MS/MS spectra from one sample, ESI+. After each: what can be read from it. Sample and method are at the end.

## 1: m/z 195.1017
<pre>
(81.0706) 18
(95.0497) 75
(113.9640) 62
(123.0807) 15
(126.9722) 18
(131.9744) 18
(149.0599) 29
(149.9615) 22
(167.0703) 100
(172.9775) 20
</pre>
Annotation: Ion C11H15O3+, likely [M+H]+ of C11H14O3; structure open. Confidence 0.97. Retention time: 293 s.
Candidates for C11H14O3 [M+H]+, with the chance of each: 0.46 Ethyl 4-ethoxybenzoate, CCOC(=O)c1ccc(OCC)cc1; 0.54 not listed
Peak formulas, by exact mass: 81.0706 = C6H9+; 95.0497 = C6H7O+; 123.0807 = C8H11O+ (loss of C3H4O2); 149.0599 = C9H9O2+ (loss of C2H6O); 167.0703 = C9H11O3+ (loss of C2H4)

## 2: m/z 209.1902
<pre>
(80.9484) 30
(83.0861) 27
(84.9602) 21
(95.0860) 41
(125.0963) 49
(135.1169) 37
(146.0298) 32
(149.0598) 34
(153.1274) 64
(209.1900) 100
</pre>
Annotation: Ion formula C14H25O+; adduct and structure open. Confidence 0.99. Retention time: 279 s.
Peak formulas, by exact mass: 83.0861 = C6H11+; 95.0860 = C7H11+; 125.0963 = C8H13O+ (loss of C6H12); 135.1169 = C10H15+ (loss of C4H10O); 153.1274 = C10H17O+ (loss of C4H8); 209.1900 = C14H25O+ (precursor)

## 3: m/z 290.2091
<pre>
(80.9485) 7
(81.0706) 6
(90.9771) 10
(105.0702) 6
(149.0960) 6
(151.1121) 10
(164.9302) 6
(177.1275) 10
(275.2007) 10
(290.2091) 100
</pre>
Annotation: Ion formula C16H29NNaO2+; adduct and structure open. This ion alone may not settle the call. Confidence 0.97. Retention time: 283 s.
Peak formulas, by exact mass: 81.0706 = C6H9+; 105.0702 = C8H9+; 149.0960 = C10H13O+; 151.1121 = C10H15O+; 177.1275 = C12H17O+; 290.2091 = C16H29NNaO2+ (precursor)

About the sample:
Organism: Homo sapiens
Instrument: Q Exactive
Study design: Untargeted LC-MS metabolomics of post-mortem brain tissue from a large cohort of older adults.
Material: brain tissue
Study: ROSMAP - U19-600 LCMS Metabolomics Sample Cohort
Tags: brain
Repository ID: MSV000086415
